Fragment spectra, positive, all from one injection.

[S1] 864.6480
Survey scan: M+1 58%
strong (>30%): 184.0737 [C5H15NO4P+]
medium (5-30%): 86.0971 [C5H12N+]
weak (<5%): 125.0007 60.0814 104.1076
-> phosphatidylcholine; PC 42:5; C50H90NO8P; [M+H]+. Observed at 696 s.

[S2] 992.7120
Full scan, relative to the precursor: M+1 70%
strong (>30%): 184.0737 [C5H15NO4P+]
medium (5-30%): 86.0972 [C5H12N+]
weak (<5%): 125.0004 104.1073
-> Ion C60H99NO8P+, likely [M+H]+ of C60H98NO8P; structure open. Class: Glycerophospholipids. Estimated probability 0.92. Observed at 689 s.

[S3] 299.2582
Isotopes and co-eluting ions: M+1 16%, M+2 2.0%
strong (>30%): 299.2585 [C18H35O3+ (precursor)] 57.0707 [C4H9+] 71.0863 [C5H11+]
medium (5-30%): 85.1019 [C6H13+] 95.0861 [C7H11+] 57.0343 [C3H5O+] 109.1017 [C8H13+] 69.0706 [C5H9+] 81.0705 [C6H9+] 83.0861 [C6H11+]
-> The ion is C18H35O3+. Class: Glycerolipids. Estimated probability 1.00. Observed at 696 s.

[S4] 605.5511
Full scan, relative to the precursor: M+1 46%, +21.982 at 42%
strong (>30%): 605.5513 [C39H73O4+ (precursor)] 95.0861 [C7H11+] 57.0707 [C4H9+] 71.0863 [C5H11+] 81.0705 [C6H9+] 83.0862 [C6H11+] 109.1016 [C8H13+] 97.1017 [C7H13+] 69.0706 [C5H9+] 85.1018 [C6H13+]
-> The ion is C39H73O4+. Class: Glycerolipids. Estimated probability 1.00. Observed at 692 s.

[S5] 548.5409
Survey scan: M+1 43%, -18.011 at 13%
strong (>30%): 264.2690 [C18H34N+]
medium (5-30%): 282.2798 [C18H36NO+] 252.2690 [C17H34N+] 236.2377 [C16H30N+]
weak (<5%): 215.2317 284.2957 548.5427 [C36H70NO2+ (precursor)] 60.0451 530.5311 121.1017
-> Fragments are those of a ceramide. Mass fits Cer 18:1;O2/18:0, C36H71NO3, as [M+H-H2O]+. Observed at 689 s.

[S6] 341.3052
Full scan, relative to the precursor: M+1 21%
strong (>30%): 341.3054 [C21H41O3+ (precursor)] 57.0706 [C4H9+] 71.0862 [C5H11+]
medium (5-30%): 85.1017 [C6H13+] 95.0861 [C7H11+] 57.0342 [C3H5O+] 81.0706 [C6H9+] 83.0862 [C6H11+] 109.1016 [C8H13+] 97.1017 [C7H13+]
-> The ion is C21H41O3+. Class: Glycerolipids. May be an in-source fragment. Estimated probability 1.00. Observed at 694 s.

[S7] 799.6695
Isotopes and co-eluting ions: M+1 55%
strong (>30%): 184.0736 [C5H15NO4P+]
medium (5-30%): 86.0970 [C5H12N+]
weak (<5%): 125.0002 215.0530 215.0316 60.0814 215.0768
-> Level 3: SM 41:2;O2 | C46H91N2O6P | [M+H]+. Observed at 697 s.

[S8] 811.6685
strong (>30%): 184.0736 [C5H15NO4P+]
medium (5-30%): 146.9819 86.0971 [C5H12N+] 628.5364 606.5563
weak (<5%): 752.5277 125.0003 627.5311 60.0814 147.9853
-> Lipid SM 42:3;O2 (C47H91N2O6P, [M+H]+); chains and positions are not fixed. Estimated probability 0.90. Observed at 687 s.

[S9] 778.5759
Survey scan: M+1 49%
strong (>30%): 387.2897 [C25H39O3+] 184.0737 [C5H15NO4P+]
medium (5-30%): 392.2928 [C20H43NO4P+] 294.3160 [C20H40N+] 93.0706 [C7H9+] 81.0703 [C6H9+] 95.0862 [C7H11+] 67.0550 [C5H7+] 79.0549 [C6H7+] 91.0550 [C7H7+]
-> Ion C45H81NO7P+, likely [M+H]+ of C45H80NO7P; structure open. Class: Glycerophospholipids. Estimated probability 0.97. Observed at 690 s.

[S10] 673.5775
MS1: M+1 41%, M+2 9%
strong (>30%): 333.2791 [C22H37O2+] 389.3055 [C25H41O3+] 673.5777 [C43H77O5+ (precursor)]
medium (5-30%): 71.0863 [C5H11+] 57.0707 [C4H9+] 95.0860 [C7H11+] 371.2953 [C25H39O2+] 177.1639 [C13H21+] 179.1435 [C12H19O+] 109.1017 [C8H13+]
-> Best formula C43H76O5 as [M+H]+; not identified further. Observed at 688 s.

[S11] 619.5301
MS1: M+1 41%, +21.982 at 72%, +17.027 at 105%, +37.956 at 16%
strong (>30%): 261.2216 [C18H29O+] 341.3054 [C21H41O3+] 335.2582 95.0861 [C7H11+] 81.0706 [C6H9+] 57.0707 [C4H9+]
medium (5-30%): 215.0217 109.1018 [C8H13+] 71.0862 [C5H11+] 67.0549 [C5H7+]
-> Ion C39H71O5+, likely [M+H]+ of C39H70O5; structure open. Class: Glycerolipids. Estimated probability 0.99. Observed at 693 s.

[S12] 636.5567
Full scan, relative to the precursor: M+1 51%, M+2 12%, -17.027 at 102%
strong (>30%): 341.3054 [C21H41O3+] 335.2590 [C21H35O3+] 214.9698
medium (5-30%): 95.0862 [C7H11+] 261.2222 [C18H29O+] 57.0707 [C4H9+] 71.0864 [C5H11+] 81.0705 [C6H9+] 215.0044 60.9380
-> Ion C39H74NO5+, likely [M+NH4]+ of C39H70O5; structure open. Class: Glycerolipids. Estimated probability 0.92. Observed at 696 s.

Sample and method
Organism: Danio rerio
Acquired on: Thermo Q Exactive HF-X Orbitrap
This injection: method: reversed phase C18, positive/negative switching, lipidomics; material: muscle; time: 4 weeks; genotype: wild type; chromatography: Reversed phase; ACQUITY UPLC BEH C18 (100 x 2.1mm,1.7um)
Project: Lipidomics of Tango2 Deficient and Wildtype Zebrafish Muscle Tissue
